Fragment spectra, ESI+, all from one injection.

{"title": "F1", "precursor": 277.1758, "z": "1+", "m_z": [86.0965,100.0758,118.0864,259.1660,277.1755], "rel_int": [7,83,100,9,27], "assignment": ["C5H12N+ (loss of C7H13NO5)","C5H10NO+ (loss of C7H15NO4)","C5H12NO2+ (loss of C7H13NO3)","C12H23N2O4+ (loss of H2O)","C12H25N2O5+ (precursor)"]}
ID: C12H25N2O5+; most likely C12H24N2O5 as [M+H]+. No structure assigned. Likely class: Carboxylic acids and derivatives. tR 0.6 min.

{"title": "F2", "precursor": 205.0974, "z": "1+", "m_z": [118.0651,120.0808,132.0807,144.0810,146.0603,159.0922,177.1032,188.0707], "rel_int": [7,51,4,18,81,4,5,100], "assignment": ["C8H8N+ (loss of C3H5NO2)","C8H10N+ (loss of C3H3NO2)","C9H10N+ (loss of C2H3NO2)","C10H10N+ (loss of CH3NO2)","C9H8NO+ (loss of C2H5NO)","C10H11N2+ (loss of CH2O2)","C10H13N2O+ (loss of CO)","C11H10NO2+ (loss of NH3)"]}
ID: Ion formula C11H13N2O2+; adduct and structure open. tR 0.7 min.
Candidates for C11H12N2O2 [M+H]+, with the chance of each: O=C1CNC(=O)C(Cc2ccccc2)N1, p=0.24; none of these, p=0.76

{"title": "F3", "precursor": 170.0602, "z": "1+", "m_z": [72.0448,72.0811,82.0860,86.0968,89.0711,106.9973,115.0543,142.0651,152.0713,170.0602], "rel_int": [4,10,2,2,5,2,13,19,3,100], "assignment": ["","","","","","","C9H7+ (loss of C2HNO)","C10H8N+ (loss of CO)","","C11H8NO+ (precursor)"]}
ID: Ion formula C11H8NO+; adduct and structure open. tR 0.8 min.
Candidates for C11H9NO2 [M+H-H2O]+, with the chance of each: Indoleacrylic acid, O=C(O)C=Cc1c[nH]c2ccccc12, p=0.30; 3-amino-2-naphthoic acid, Nc1cc2ccccc2cc1C(=O)O, p=0.12; none of these, p=0.58

{"title": "F4", "precursor": 237.1234, "z": "1+", "m_z": [51.9722,53.0432,55.9349,84.0809,120.0809,166.0865,169.9344,174.1595,179.1316,183.9126,201.1387,201.9219,213.9231,237.1243], "rel_int": [5,5,6,9,83,100,8,7,6,9,7,8,32,6], "assignment": ["","","","C5H10N+ (loss of C7H7NO3)","C8H10N+ (loss of C4H7NO3)","C9H12NO2+ (loss of C3H5NO)","","","","","","","","C12H17N2O3+ (precursor)"]}
ID: C12H17N2O3+; most likely C12H16N2O3 as [M+H]+. No structure assigned. Likely class: Carboxylic acids and derivatives. tR 0.8 min.
Candidates for C12H16N2O3 [M+H]+, with the chance of each: Ala-phe, CC(N)C(=O)NC(Cc1ccccc1)C(=O)O, p=0.33; beta-Ala-Phe, NCCC(=O)NC(Cc1ccccc1)C(=O)O, p=0.04; none of these, p=0.63

{"title": "F5", "precursor": 370.1139, "z": "1+", "m_z": [85.0285,86.0968,162.0552,190.0499,208.0607], "rel_int": [15,7,100,36,36], "assignment": ["C4H5O2+","C5H12N+","C9H8NO2+","C10H8NO3+ (loss of C6H12O6)","C10H10NO4+ (loss of C6H10O5)"]}
ID: C16H20NO9+; most likely C16H19NO9 as [M+H]+. No structure assigned. tR 1.1 min.
Candidates for C16H19NO9 [M+H]+, with the chance of each: 7-hydroxy-2-oxindole-3-acetic acid beta-glucoside, O=C(O)CC1C(=O)Nc2c(OC3OC(CO)C(O)C(O)C3O)cccc21, p=0.15; none of these, p=0.85

{"title": "F6", "precursor": 331.2230, "z": "1+", "m_z": [70.0656,72.0808,84.0810,86.0968,130.0866,268.1904,331.2236], "rel_int": [8,9,100,9,99,37,72], "assignment": ["C4H8N+","C4H10N+","C5H10N+","C5H12N+","C6H12NO2+","C15H26NO3+ (loss of CH5NO2)","C16H31N2O5+ (precursor)"]}
ID: C16H31N2O5+; most likely C16H30N2O5 as [M+H]+. No structure assigned. Likely class: Carboxylic acids and derivatives. tR 1.1 min.
Candidates for C16H30N2O5 [M+H]+, with the chance of each: NC(CCCCNC(=O)CCCCCCCCC(=O)O)C(=O)O (in silico), p=0.12; NCCCCC(NC(=O)CCCCCCCCC(=O)O)C(=O)O (in silico), p=0.07; none of these, p=0.81

{"title": "F7", "precursor": 345.2140, "z": "1+", "m_z": [70.0656,72.0810,84.0809,86.0965,114.1311,127.0865,131.0547,141.1021,143.0734,153.1883,155.1178,157.1357,169.0978,186.1234,200.1395,214.1189,225.9783,318.1997,328.4075,341.8819], "rel_int": [13,47,14,38,7,13,6,12,6,7,6,7,15,100,15,16,7,7,7,7], "assignment": ["C4H8N+","C4H10N+","C5H10N+","C5H12N+","","C6H11N2O+","","C7H13N2O+","","","C8H15N2O+ (loss of C7H14N2O4)","","C8H13N2O2+ (loss of C7H16N2O3)","C8H16N3O2+ (loss of C7H13NO3)","C9H18N3O2+ (loss of C6H11NO3)","C9H16N3O3+ (loss of C6H13NO2)","","","",""]}
ID: C15H29N4O5+; most likely C15H28N4O5 as [M+H]+. No structure assigned. tR 2.0 min.
Candidates for C15H28N4O5 [M+H]+, with the chance of each: Asn-Val-Ile, CCC(C)C(NC(=O)C(NC(=O)C(N)CC(N)=O)C(C)C)C(=O)O, p=0.11; Asn-Val-Leu, CC(C)CC(NC(=O)C(NC(=O)C(N)CC(N)=O)C(C)C)C(=O)O, p=0.05; none of these, p=0.84

{"title": "F8", "precursor": 330.1198, "z": "1+", "m_z": [86.0967,120.0810,132.0445,137.0474,244.1082,330.1191], "rel_int": [11,15,100,10,42,46], "assignment": ["","C8H10N+","C8H6NO+ (loss of C7H10N4O3)","","C13H14N3O2+ (loss of C2H2N2O2)","C15H16N5O4+ (precursor)"]}
ID: Ion C15H16N5O4+; neutral C15H15N5O4, RDBE 11; structure open. tR 2.0 min.

{"title": "F9", "precursor": 304.1650, "z": "1+", "m_z": [55.0548,70.0654,72.0811,86.0968,110.0714,120.0805,144.0810,146.0602,159.0916,170.0603,188.0708,205.0970,287.1386,304.1648], "rel_int": [5,17,100,6,16,4,7,7,28,6,76,53,8,7], "assignment": ["C4H7+","C4H8N+","C4H10N+ valine immonium","C5H12N+","C5H8N3+ (loss of C11H14O3)","C8H10N+ (loss of C8H12N2O3)","C10H10N+ (loss of C6H12N2O3)","C9H8NO+ (loss of C7H14N2O2)","C10H11N2+ tryptophan immonium","C11H8NO+ (loss of C5H14N2O2)","C11H10NO2+ (loss of C5H12N2O)","C11H13N2O2+ (loss of C5H9NO)","C16H19N2O3+ (loss of NH3)","C16H22N3O3+ (precursor)"]}
ID: [M+H]+ of Val-trp (C16H21N3O3); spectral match. CC(C)C(N)C(=O)NC(Cc1c[nH]c2ccccc12)C(=O)O A positional isomer or stereoisomer could give the same spectrum. (Organic acids and derivatives / Carboxylic acids and derivatives). tR 2.2 min.

{"title": "F10", "precursor": 488.3071, "z": "1+", "m_z": [70.0655,72.0812,84.0809,86.0966,102.0552,129.0666,129.1020,130.0866,147.1125,185.1653,201.1240,213.1594,229.1189,258.1447,276.1551,488.3084], "rel_int": [8,28,21,100,6,5,34,19,30,33,5,8,6,27,15,40], "assignment": ["C4H8N+","C4H10N+","C5H10N+","C5H12N+","C4H8NO2+","C5H9N2O2+","C6H13N2O+","C6H12NO2+","C6H15N2O2+","C10H21N2O+","C9H17N2O3+","C11H21N2O2+","C10H17N2O4+","C11H20N3O4+","C11H22N3O5+","C22H42N5O7+ (precursor)"]}
ID: C22H42N5O7+; most likely C22H41N5O7 as [M+H]+. No structure assigned. Likely class: Polypeptides. tR 2.2 min.
Candidates for C22H41N5O7 [M+H]+, with the chance of each: CC(C)CC(N)C(=O)NC(C(=O)NC(CCC(=O)O)C(=O)NC(CCCCN)C(=O)O)C(C)C (in silico), p=0.08; CCC(C)C(N)C(=O)NC(C(=O)NC(CCC(=O)O)C(=O)NC(CCCCN)C(=O)O)C(C)C (in silico), p=0.04; none of these, p=0.88

{"title": "F11", "precursor": 543.3142, "z": "1+", "m_z": [70.0656,72.0811,86.0966,110.0716,117.1020,134.0301,200.1391,211.1072,217.1191,228.1345,316.1882,327.2039,370.7795,387.7509,465.0842], "rel_int": [61,93,8,12,12,6,6,14,68,100,7,29,7,6,8], "assignment": ["C4H8N+","C4H10N+","C5H12N+","C5H8N3+","C5H13N2O+","","C9H18N3O2+","C10H15N2O3+","","C10H18N3O3+","","C15H27N4O4+","","",""]}
ID: C24H43N6O8+; most likely C24H42N6O8 as [M+H]+. No structure assigned. Likely class: Carboxylic acids and derivatives. tR 2.2 min.
Candidates for C24H42N6O8 [M+H]+, with the chance of each: CC(C)C(N)C(=O)NC(CCC(N)=O)C(=O)NC(C(=O)N1CCCC1C(=O)NC(C(=O)O)C(C)O)C(C)C (in silico), p=0.10; none of these, p=0.90

{"title": "F12", "precursor": 269.1746, "z": "1+", "m_z": [81.0700,93.0700,95.0856,107.0855,109.1013,119.0860,133.1010,135.0804,145.1007,147.1169,151.1121,173.1328,175.1121,179.1070,187.1483,191.1430,193.1225,205.1587,215.1431,233.1536,251.1646,269.1748], "rel_int": [30,28,32,35,26,16,32,37,16,23,29,26,21,48,31,39,29,19,30,71,34,100], "assignment": ["C6H9+ (loss of C9H16O4)","C7H9+ (loss of C8H16O4)","C7H11+ (loss of C8H14O4)","C8H11+ (loss of C7H14O4)","C8H13+ (loss of C7H12O4)","C9H11+ (loss of C6H14O4)","C10H13+ (loss of C5H12O4)","C9H11O+ (loss of C6H14O3)","C11H13+ (loss of C4H12O4)","C11H15+ (loss of C4H10O4)","C10H15O+ (loss of C5H10O3)","C13H17+ (loss of C2H8O4)","C12H15O+ (loss of C3H10O3)","C11H15O2+ (loss of C4H10O2)","C14H19+ (loss of CH6O4)","C13H19O+ (loss of C2H6O3)","C12H17O2+ (loss of C3H8O2)","C14H21O+ (loss of CH2O2 + H2O)","C15H19O+ (loss of 3 H2O)","C15H21O2+ (loss of 2 H2O)","C15H23O3+ (loss of H2O)","C15H25O4+ (precursor)"]}
ID: C15H25O4+; most likely C15H24O4 as [M+H]+. No structure assigned. tR 2.3 min.
Candidates for C15H24O4 [M+H]+, with the chance of each: Deoxydihydro-artemisinin, CC1CCC2C(C)C(O)OC3OC4(C)CCC1C32O4, p=0.10; CC1CCC2C(C)COC3OC4(C)CCC1C32OO4, p=0.03; none of these, p=0.87

{"title": "F13", "precursor": 495.2968, "z": "1+", "m_z": [56.0500,58.0657,72.0811,84.0810,98.0966,100.0757,110.0967,112.1122,113.0712,129.1387,155.1180,213.0913,225.0914,253.0859,271.0961,350.1760,421.2126,452.2550,466.2705,467.2740,478.2706,495.2970], "rel_int": [4,3,4,14,7,20,3,25,3,8,16,5,10,6,7,5,8,11,23,4,9,100], "assignment": ["C3H6N+","C3H8N+","C4H10N+","C5H10N+","C6H12N+","C5H10NO+","C7H12N+","C7H14N+","C5H9N2O+","C7H17N2+","C8H15N2O+","C14H13O2+","C15H13O2+","C16H13O3+","C16H15O4+","C22H24NO3+ (loss of C6H15N3O)","C25H29N2O4+ (loss of C3H10N2)","C26H34N3O4+ (loss of C2H5N)","C27H36N3O4+ (loss of CH3N)","","C28H36N3O4+ (loss of NH3)","C28H39N4O4+ (precursor)"]}
ID: C28H39N4O4+; most likely C28H38N4O4 as [M+H]+. No structure assigned. Likely class: Macrolactams. tR 2.4 min.
Candidates for C28H38N4O4 [M+H]+, with the chance of each: O=C1CC2NCCCNCCCCN(CCCN1)C(=O)CCc1ccc(O)c(c1)Oc1ccc2cc1 (in silico), p=0.18; none of these, p=0.82

{"title": "F14", "precursor": 377.1462, "z": "1+", "m_z": [57.0341,69.0338,70.0654,71.0494,72.0812,84.0809,86.0965,99.0444,104.0528,185.0923,243.0877,377.1453], "rel_int": [5,15,27,4,7,12,17,5,7,12,100,69], "assignment": ["C3H5O+","C4H5O+","","C4H7O+","","","","C5H7O2+","","","C12H11N4O2+ (loss of C5H10O4)","C17H21N4O6+ (precursor)"]}
ID: Level 3: C17H20N4O6 | [M+H]+ | Riboflavin or isomer | Cc1cc2nc3c(O)nc(=O)nc-3n(CC(O)C(O)C(O)CO)c2cc1C. Belongs to Pteridines and derivatives. tR 2.4 min.

{"title": "F15", "precursor": 302.1500, "z": "1+", "m_z": [70.0654,86.0967,110.0715,114.0548,116.0704,130.0654,132.0811,144.0810,159.0919,170.0603,171.0766,172.0759,257.1281,285.1236], "rel_int": [40,6,5,21,23,13,25,14,100,26,4,5,5,49], "assignment": ["","","","","","","C9H10N+ (loss of C7H10N2O3)","C10H10N+ (loss of C6H10N2O3)","C10H11N2+ (loss of C6H9NO3)","C11H8NO+ (loss of C5H12N2O2)","","","C15H17N2O2+ (loss of CH3NO)","C16H17N2O3+ (loss of NH3)"]}
ID: [M+H]+ of C16H19N3O3. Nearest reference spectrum trp-pro, C(=O)(O)C1CCCN1C(=O)C(N)Cc1c[nH]c2ccccc12; the fit is partial, so an isomer is as likely. tR 2.4 min.

{"title": "F16", "precursor": 299.1275, "z": "1+", "m_z": [123.0441,133.0647,137.0600,149.0599,151.0754,163.0755,175.0755,189.0911,299.1277], "rel_int": [100,4,11,25,8,16,50,6,97], "assignment": ["C7H7O2+ (loss of C11H12O2)","C9H9O+ (loss of C9H10O3)","C8H9O2+ (loss of C10H10O2)","C9H9O2+ (loss of C9H10O2)","C9H11O2+ (loss of C9H8O2)","C10H11O2+ (loss of C8H8O2)","C11H11O2+ (loss of C7H8O2)","C12H13O2+ (loss of C6H6O2)","C18H19O4+ (precursor)"]}
ID: Ion formula C18H19O4+; adduct and structure open. tR 2.4 min.

{"title": "F17", "precursor": 403.2559, "z": "1+", "m_z": [70.0655,72.0812,74.0602,84.0446,84.0811,86.0966,110.0714,116.0705,120.0809,132.1018,143.1181,157.1337,159.0766,169.1339,171.1133,173.1277,201.1237,215.1393,233.1498,239.1145,272.1605,385.2435], "rel_int": [23,25,22,7,7,100,20,6,6,22,6,5,7,6,5,4,6,23,15,5,29,4], "assignment": ["C4H8N+","C4H10N+","C3H8NO+","C4H6NO+","C5H10N+","C5H12N+","C5H8N3+","C5H10NO2+","C8H10N+","C6H14NO2+","C7H15N2O+","C8H17N2O+","C6H11N2O3+","C9H17N2O+","C8H15N2O2+","C8H17N2O2+","C9H17N2O3+","C10H19N2O3+ (loss of C8H16N2O3)","C10H21N2O4+ (loss of C8H14N2O2)","","C12H22N3O4+ (loss of C6H13NO2)","C18H33N4O5+ (loss of H2O)"]}
ID: C18H35N4O6+; most likely C18H34N4O6 as [M+H]+. No structure assigned. Likely class: Polypeptides. tR 2.5 min.

{"title": "F18", "precursor": 201.1233, "z": "1+", "m_z": [60.0449,72.0811,86.0966,87.0555,105.0661,128.1070,173.1286], "rel_int": [28,14,100,16,4,21,61], "assignment": ["C2H6NO+ (loss of C7H11NO2)","C4H10N+ (loss of C5H7NO3)","C5H12N+ (loss of C4H5NO3)","C3H7N2O+ (loss of C6H10O2)","C3H9N2O2+ (loss of C6H8O)","C7H14NO+ (loss of C2H3NO2)","C8H17N2O2+ (loss of CO)"]}
ID: Ion formula C9H17N2O3+; adduct and structure open. tR 2.5 min.

{"title": "F19", "precursor": 616.3305, "z": "1+", "m_z": [70.0655,84.0447,86.0966,102.0549,130.0500,141.1025,147.0765,155.1174,183.1133,200.1395,228.1345,240.0992,241.0826,243.1346,258.1091,282.1808,341.2191,389.2020], "rel_int": [5,15,100,5,17,6,40,4,15,73,38,5,12,9,31,9,24,4], "assignment": ["C4H8N+","C4H6NO+","C5H12N+","C4H8NO2+","C5H8NO3+","C7H13N2O+","C5H11N2O3+","C8H15N2O+","C9H15N2O2+","C9H18N3O2+","C10H18N3O3+","","","","","C14H24N3O3+","C16H29N4O4+",""]}
ID: C26H46N7O10+; most likely C26H45N7O10 as [M+H]+. No structure assigned. tR 2.5 min.

{"title": "F20", "precursor": 488.2722, "z": "1+", "m_z": [70.0654,72.0811,86.0966,141.1022,148.0607,155.1179,183.1127,200.1396,228.1346,261.1443,282.1815,341.2187], "rel_int": [7,7,100,6,7,10,16,53,17,19,5,15], "assignment": ["C4H8N+","C4H10N+","C5H12N+","C7H13N2O+","C5H10NO4+","C8H15N2O+","C9H15N2O2+","C9H18N3O2+","C10H18N3O3+","C11H21N2O5+","C14H24N3O3+",""]}
ID: C21H38N5O8+; most likely C21H37N5O8 as [M+H]+. No structure assigned. tR 2.5 min.

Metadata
Organism: Mus musculus
Instrument: Q Exactive
Method: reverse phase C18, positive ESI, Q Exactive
Extract: methanol-water (1:1)
Title: ABX 3D Mouse Plates 1-16
